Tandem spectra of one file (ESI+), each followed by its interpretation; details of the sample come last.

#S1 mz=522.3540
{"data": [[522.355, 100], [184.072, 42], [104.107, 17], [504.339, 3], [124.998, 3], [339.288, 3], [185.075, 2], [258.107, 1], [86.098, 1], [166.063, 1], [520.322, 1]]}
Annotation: lysophosphatidylcholine; LPC 18:1; C26H52NO7P; [M+H]+. The chain is known only by its carbons and double bonds. Observed at 463 s.
Peak assignments: 104.107: C5H14NO+; 184.072: C5H15NO4P+; 339.288: C21H39O3+; 522.355: C26H53NO7P+ (precursor)

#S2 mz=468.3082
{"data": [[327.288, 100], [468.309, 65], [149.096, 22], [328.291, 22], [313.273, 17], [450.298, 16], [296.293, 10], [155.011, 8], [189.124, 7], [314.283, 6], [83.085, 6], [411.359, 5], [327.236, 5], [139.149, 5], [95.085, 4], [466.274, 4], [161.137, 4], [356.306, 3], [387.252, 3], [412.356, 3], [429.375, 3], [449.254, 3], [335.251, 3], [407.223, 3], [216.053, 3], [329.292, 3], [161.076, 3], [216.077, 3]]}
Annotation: Lipid: LPE 17:0 (C22H46NO7P, [M+H]+). The spectrum gives chain length, not branching or attachment site. Observed at 463 s.
Peak assignments: 83.085: C6H11+; 95.085: C7H11+; 149.096: C10H13O+; 296.293: C19H38NO+; 313.273: C19H37O3+; 327.288: C20H39O3+; 450.298: C22H45NO6P+ (H2O lost); 468.309: C22H47NO7P+ (precursor)

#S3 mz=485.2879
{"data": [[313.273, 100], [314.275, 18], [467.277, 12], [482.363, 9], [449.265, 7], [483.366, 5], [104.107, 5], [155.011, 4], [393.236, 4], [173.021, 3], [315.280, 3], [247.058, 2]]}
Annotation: [M+H]+ of C22H45O9P. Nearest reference: LPG 16:0; the fit is partial. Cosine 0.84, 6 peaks. Observed at 464 s.
Peak assignments: 155.011: C3H8O5P+; 173.021: C3H10O6P+; 313.273: C19H37O3+; 449.265: C22H42O7P+ (2 H2O lost)

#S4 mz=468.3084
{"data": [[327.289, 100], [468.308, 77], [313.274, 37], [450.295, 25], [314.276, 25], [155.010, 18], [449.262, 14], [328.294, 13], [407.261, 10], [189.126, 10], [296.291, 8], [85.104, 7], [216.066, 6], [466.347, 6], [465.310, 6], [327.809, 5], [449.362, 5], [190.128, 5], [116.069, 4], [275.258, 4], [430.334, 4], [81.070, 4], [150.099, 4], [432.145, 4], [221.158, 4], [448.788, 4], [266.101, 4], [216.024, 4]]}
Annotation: lysophosphatidylethanolamine; LPE 17:0; C22H46NO7P; [M+H]+. Branching and the place of the chain on the backbone are not determined. Observed at 464 s.
Peak assignments: 81.070: C6H9+; 155.010: C3H8O5P+; 189.126: C13H17O+; 275.258: C16H35O3+; 313.274: C19H37O3+; 327.289: C20H39O3+; 450.295: C22H45NO6P+ (H2O lost); 468.308: C22H47NO7P+ (precursor)

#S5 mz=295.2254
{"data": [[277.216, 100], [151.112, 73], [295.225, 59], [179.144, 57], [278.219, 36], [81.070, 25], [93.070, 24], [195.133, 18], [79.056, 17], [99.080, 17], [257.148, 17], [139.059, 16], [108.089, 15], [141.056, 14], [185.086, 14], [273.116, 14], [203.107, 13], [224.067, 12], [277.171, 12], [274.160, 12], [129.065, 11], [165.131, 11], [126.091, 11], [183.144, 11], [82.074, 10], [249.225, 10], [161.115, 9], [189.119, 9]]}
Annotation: Ion formula C18H31O3+; adduct and structure open. Observed at 467 s.
Peak assignments: 81.070: C6H9+; 93.070: C7H9+; 99.080: C6H11O+; 151.112: C10H15O+; 179.144: C12H19O+; 277.216: C18H29O2+ (H2O lost); 295.225: C18H31O3+ (precursor)

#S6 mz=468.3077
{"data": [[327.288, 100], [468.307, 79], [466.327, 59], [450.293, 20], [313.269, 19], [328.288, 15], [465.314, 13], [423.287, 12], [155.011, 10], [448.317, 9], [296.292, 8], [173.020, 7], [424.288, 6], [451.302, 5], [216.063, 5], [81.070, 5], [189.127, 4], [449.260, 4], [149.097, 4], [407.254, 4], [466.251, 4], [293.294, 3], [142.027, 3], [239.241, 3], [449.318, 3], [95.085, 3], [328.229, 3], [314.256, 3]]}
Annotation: Fragments are those of a lysophosphatidylethanolamine. Mass fits LPE 17:0, C22H46NO7P, as [M+H]+. The spectrum gives chain length, not branching or attachment site. Observed at 470 s.
Peak assignments: 81.070: C6H9+; 173.020: C3H10O6P+; 189.127: C13H17O+; 216.063: C5H15NO6P+; 296.292: C19H38NO+; 327.288: C20H39O3+; 423.287: C21H44O6P+ (CH3NO lost); 450.293: C22H45NO6P+ (H2O lost); 468.307: C22H47NO7P+ (precursor)

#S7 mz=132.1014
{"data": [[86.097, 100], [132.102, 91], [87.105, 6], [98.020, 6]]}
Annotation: Likely formula C6H13NO2 ([M+H]+, ion C6H14NO2+). Likely class: Carboxylic acids and derivatives. Observed at 472 s.
Chance of each structure for C6H13NO2 [M+H]+: Isoleucine, CCC(C)C(N)C(=O)O, p=0.30; Leucine, CC(C)CC(N)C(=O)O, p=0.05; something else, p=0.65
Peak assignments: 86.097: C5H12N+ (CH2O2 lost); 132.102: C6H14NO2+ (precursor)

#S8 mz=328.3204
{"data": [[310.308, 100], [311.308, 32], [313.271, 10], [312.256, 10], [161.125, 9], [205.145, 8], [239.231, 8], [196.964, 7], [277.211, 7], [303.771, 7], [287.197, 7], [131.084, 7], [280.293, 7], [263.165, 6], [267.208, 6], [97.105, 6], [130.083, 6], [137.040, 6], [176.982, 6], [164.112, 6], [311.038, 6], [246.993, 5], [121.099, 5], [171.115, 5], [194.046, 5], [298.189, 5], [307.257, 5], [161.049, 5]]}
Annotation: Ion formula C20H42NO2+; adduct and structure open. Observed at 473 s.
Peak assignments: 310.308: C20H40NO+ (H2O lost)

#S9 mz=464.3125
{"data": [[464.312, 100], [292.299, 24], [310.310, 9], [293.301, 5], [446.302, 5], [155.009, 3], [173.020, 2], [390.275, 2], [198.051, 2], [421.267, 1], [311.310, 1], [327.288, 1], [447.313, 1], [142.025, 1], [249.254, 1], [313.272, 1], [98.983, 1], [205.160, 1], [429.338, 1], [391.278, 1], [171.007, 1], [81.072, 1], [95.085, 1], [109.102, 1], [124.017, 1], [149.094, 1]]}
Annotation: Likely formula C23H46NO6P ([M+H]+, ion C23H47NO6P+). Observed at 473 s.
Chance of each structure for C23H46NO6P [M+H]+: CCCCCC=CCC=CCCCCCCCCNCCOP(=O)(O)OCC(O)CO (in silico), p=0.14; something else, p=0.86
Peak assignments: 155.009: C3H8O5P+; 173.020: C3H10O6P+; 198.051: C5H13NO5P+; 292.299: C20H38N+; 310.310: C20H40NO+; 327.288: C20H39O3+; 390.275: C20H41NO4P+ (C3H6O2 lost); 421.267: C21H42O6P+ (C2H5N lost); 446.302: C23H45NO5P+ (H2O lost); 464.312: C23H47NO6P+ (precursor)

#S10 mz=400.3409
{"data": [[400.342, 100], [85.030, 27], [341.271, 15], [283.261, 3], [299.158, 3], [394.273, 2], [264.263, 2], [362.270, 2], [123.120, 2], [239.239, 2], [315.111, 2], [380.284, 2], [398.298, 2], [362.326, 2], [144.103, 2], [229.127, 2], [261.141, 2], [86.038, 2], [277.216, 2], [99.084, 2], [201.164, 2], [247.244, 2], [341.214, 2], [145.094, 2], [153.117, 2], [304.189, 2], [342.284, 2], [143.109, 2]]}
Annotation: [M+H]+ of CAR 16:0, C23H45NO4 (rule-based lipid annotation). Branching and the place of the chain on the backbone are not determined. Observed at 474 s.
Peak assignments: 201.164: C15H21+; 283.261: C18H35O2+; 362.326: C20H44NO4+ (C3H2 lost); 400.342: C23H46NO4+ (precursor)

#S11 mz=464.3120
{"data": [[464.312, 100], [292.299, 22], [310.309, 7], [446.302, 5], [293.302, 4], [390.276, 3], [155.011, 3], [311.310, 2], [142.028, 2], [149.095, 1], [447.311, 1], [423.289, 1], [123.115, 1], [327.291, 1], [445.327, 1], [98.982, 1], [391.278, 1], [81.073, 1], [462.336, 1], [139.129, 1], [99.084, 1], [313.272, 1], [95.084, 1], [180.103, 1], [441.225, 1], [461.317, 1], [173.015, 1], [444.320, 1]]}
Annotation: Likely formula C23H46NO6P ([M+H]+, ion C23H47NO6P+). Observed at 475 s.
Chance of each structure for C23H46NO6P [M+H]+: CCCCCC=CCC=CCCCCCCCCNCCOP(=O)(O)OCC(O)CO (in silico), p=0.14; something else, p=0.86
Peak assignments: 149.095: C10H13O+; 155.011: C3H8O5P+; 292.299: C20H38N+; 310.309: C20H40NO+; 390.276: C20H41NO4P+ (C3H6O2 lost); 446.302: C23H45NO5P+ (H2O lost); 464.312: C23H47NO6P+ (precursor)

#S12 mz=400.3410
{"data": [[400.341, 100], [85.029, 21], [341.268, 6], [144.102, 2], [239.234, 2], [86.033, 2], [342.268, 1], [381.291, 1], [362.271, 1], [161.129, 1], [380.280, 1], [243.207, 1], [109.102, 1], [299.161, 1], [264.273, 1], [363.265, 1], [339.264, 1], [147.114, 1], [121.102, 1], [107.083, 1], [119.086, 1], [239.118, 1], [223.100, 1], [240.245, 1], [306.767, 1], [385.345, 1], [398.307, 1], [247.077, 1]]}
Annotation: Lipid: CAR 16:0 (C23H45NO4, [M+H]+). Observed at 475 s.
Peak assignments: 85.029: C4H5O2+; 109.102: C8H13+; 144.102: C7H14NO2+; 239.234: C16H31O+; 341.268: C20H37O4+ (C3H9N lost); 400.341: C23H46NO4+ (precursor)

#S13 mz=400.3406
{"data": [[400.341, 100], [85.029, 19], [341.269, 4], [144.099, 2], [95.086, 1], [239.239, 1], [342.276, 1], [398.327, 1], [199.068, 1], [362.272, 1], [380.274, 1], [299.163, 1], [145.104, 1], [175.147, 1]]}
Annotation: Ion formula C23H46NO4+; adduct and structure open. Observed at 476 s.
Peak assignments: 85.029: C4H5O2+; 95.086: C7H11+; 341.269: C20H37O4+ (C3H9N lost); 400.341: C23H46NO4+ (precursor)

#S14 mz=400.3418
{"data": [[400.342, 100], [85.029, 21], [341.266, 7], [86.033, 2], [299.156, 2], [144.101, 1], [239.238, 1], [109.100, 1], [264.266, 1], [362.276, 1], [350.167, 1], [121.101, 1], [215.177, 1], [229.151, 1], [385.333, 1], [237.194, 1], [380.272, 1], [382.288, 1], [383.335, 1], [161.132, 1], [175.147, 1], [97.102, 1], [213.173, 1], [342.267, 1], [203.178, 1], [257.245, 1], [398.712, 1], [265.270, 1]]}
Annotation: acylcarnitine; CAR 16:0; C23H45NO4; [M+H]+. Branching and the place of the chain on the backbone are not determined. Observed at 477 s.
Peak assignments: 97.102: C7H13+; 109.100: C8H13+; 121.101: C9H13+; 144.101: C7H14NO2+; 161.132: C12H17+; 175.147: C13H19+; 215.177: C16H23+; 264.266: C18H34N+; 341.266: C20H37O4+ (C3H9N lost); 400.342: C23H46NO4+ (precursor)

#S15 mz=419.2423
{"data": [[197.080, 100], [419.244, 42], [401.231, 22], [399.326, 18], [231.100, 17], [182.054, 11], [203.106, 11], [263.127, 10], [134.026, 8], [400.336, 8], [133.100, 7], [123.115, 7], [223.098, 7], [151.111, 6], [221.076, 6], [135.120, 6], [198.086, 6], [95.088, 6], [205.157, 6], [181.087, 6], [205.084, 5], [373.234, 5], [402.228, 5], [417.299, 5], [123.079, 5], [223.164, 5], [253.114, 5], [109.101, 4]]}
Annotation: Ion formula C24H35O6+; adduct and structure open. Observed at 477 s.
Peak assignments: 109.101: C8H13+; 123.079: C8H11O+; 133.100: C10H13+; 151.111: C10H15O+; 197.080: C10H13O4+; 203.106: C13H15O2+; 205.157: C14H21O+; 231.100: C14H15O3+; 263.127: C15H19O4+; 373.234: C23H33O4+ (CH2O2 lost); 401.231: C24H33O5+ (H2O lost); 419.244: C24H35O6+ (precursor)

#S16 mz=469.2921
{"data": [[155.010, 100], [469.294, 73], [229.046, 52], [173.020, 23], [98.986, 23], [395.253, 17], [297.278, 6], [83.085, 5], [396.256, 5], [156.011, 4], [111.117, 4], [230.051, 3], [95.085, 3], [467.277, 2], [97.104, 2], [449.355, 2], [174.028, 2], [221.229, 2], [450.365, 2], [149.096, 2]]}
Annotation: Lipid LPG O-16:1 (C22H45O8P, [M+H]+); chains and positions are not fixed. Observed at 485 s.
Peak assignments: 83.085: C6H11+; 111.117: C8H15+; 155.010: C3H8O5P+; 173.020: C3H10O6P+; 229.046: C6H14O7P+; 297.278: C19H37O2+; 395.253: C19H40O6P+ (C3H6O2 lost); 469.294: C22H46O8P+ (precursor)

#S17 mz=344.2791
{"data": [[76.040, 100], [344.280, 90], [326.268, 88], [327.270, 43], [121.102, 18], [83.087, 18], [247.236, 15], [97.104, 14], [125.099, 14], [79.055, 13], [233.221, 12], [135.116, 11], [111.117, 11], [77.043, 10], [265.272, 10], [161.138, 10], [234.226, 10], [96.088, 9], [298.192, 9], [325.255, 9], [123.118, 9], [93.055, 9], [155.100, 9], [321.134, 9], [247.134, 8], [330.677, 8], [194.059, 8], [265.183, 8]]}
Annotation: Ion formula C19H38NO4+; adduct and structure open. Observed at 491 s.
Peak assignments: 76.040: C2H6NO2+; 93.055: C3H9O3+; 111.117: C8H15+; 135.116: C10H15+; 326.268: C19H36NO3+ (H2O lost); 344.280: C19H38NO4+ (precursor)

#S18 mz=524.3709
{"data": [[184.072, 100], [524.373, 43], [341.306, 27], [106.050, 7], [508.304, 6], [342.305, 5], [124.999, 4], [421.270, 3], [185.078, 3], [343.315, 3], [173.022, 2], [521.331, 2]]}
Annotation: Ion formula C26H55NO7P+; adduct and structure open. Observed at 493 s.
Peak assignments: 106.050: C3H8NO3+; 124.999: C2H6O4P+; 184.072: C5H15NO4P+; 341.306: C21H41O3+; 524.373: C26H55NO7P+ (precursor)

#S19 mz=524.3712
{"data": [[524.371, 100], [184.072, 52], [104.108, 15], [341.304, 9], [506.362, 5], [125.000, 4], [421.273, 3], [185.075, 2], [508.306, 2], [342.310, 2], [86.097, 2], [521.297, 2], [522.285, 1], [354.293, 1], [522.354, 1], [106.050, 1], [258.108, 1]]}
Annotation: LPC 18:0, C26H54NO7P, [M+H]+; lysophosphatidylcholine by its class-specific fragments. Branching and the place of the chain on the backbone are not determined. Observed at 500 s.
Peak assignments: 104.108: C5H14NO+; 125.000: C2H6O4P+; 184.072: C5H15NO4P+; 341.304: C21H41O3+; 506.362: C26H53NO6P+ (H2O lost); 524.371: C26H55NO7P+ (precursor)

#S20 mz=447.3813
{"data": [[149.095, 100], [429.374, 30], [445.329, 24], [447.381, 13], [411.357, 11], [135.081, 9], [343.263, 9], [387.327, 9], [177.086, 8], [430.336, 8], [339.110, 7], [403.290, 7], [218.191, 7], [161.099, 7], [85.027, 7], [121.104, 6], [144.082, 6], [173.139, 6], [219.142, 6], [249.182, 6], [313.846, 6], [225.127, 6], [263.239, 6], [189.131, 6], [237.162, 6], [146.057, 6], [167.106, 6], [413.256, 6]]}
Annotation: Ion formula C29H51O3+; adduct and structure open. Observed at 500 s.
Chance of each structure for C29H50O3 [M+H]+: Tocopherylquinone, CC1=C(C)C(=O)C(CCC(C)(O)CCCC(C)CCCC(C)CCCC(C)C)=C(C)C1=O, p=0.24; something else, p=0.76
Peak assignments: 85.027: C4H5O2+; 149.095: C10H13O+; 167.106: C10H15O2+; 237.162: C18H21+; 249.182: C16H25O2+; 387.327: C26H43O2+ (C3H8O lost); 429.374: C29H49O2+ (H2O lost); 447.381: C29H51O3+ (precursor)

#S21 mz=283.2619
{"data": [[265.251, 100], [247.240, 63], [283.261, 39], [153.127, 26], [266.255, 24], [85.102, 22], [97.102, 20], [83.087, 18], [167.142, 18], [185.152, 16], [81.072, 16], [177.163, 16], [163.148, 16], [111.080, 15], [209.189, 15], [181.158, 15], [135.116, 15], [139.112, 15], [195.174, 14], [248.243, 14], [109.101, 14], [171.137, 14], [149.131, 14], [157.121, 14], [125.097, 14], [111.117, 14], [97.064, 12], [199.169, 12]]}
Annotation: Ion formula C18H35O2+; adduct and structure open. Observed at 504 s.
Peak assignments: 97.064: C6H9O+; 97.102: C7H13+; 109.101: C8H13+; 111.080: C7H11O+; 111.117: C8H15+; 135.116: C10H15+; 139.112: C9H15O+; 149.131: C11H17+; 153.127: C10H17O+; 157.121: C9H17O2+; 167.142: C11H19O+; 171.137: C10H19O2+; 181.158: C12H21O+; 185.152: C11H21O2+ (C7H14 lost); 195.174: C13H23O+ (C5H12O lost); 199.169: C12H23O2+ (C6H12 lost); 209.189: C14H25O+ (C4H10O lost); 247.240: C18H31+ (2 H2O lost); 265.251: C18H33O+ (H2O lost); 283.261: C18H35O2+ (precursor)

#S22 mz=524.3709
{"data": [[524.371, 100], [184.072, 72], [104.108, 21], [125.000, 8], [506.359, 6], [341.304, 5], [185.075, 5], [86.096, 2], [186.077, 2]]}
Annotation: lysophosphatidylcholine; LPC 18:0; C26H54NO7P; [M+H]+. Branching and the place of the chain on the backbone are not determined. Observed at 504 s.
Peak assignments: 104.108: C5H14NO+; 125.000: C2H6O4P+; 184.072: C5H15NO4P+; 341.304: C21H41O3+; 506.359: C26H53NO6P+ (H2O lost); 524.371: C26H55NO7P+ (precursor)

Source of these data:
Organism: Mus musculus
MS platform: maXis
Preparation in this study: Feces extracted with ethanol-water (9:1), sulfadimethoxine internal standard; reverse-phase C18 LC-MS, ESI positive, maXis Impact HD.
Sample metadata: material: feces; health: FVB, NASH driven HCC, no IgA; strain: FVB; extract: ethanol-water (9:1); genotype: Iga knockout; method: reverse phase C18, ESI positive, maXis Impact HD; treatment: high-fat diet; antibiotics: none; time: 5 months
Dataset: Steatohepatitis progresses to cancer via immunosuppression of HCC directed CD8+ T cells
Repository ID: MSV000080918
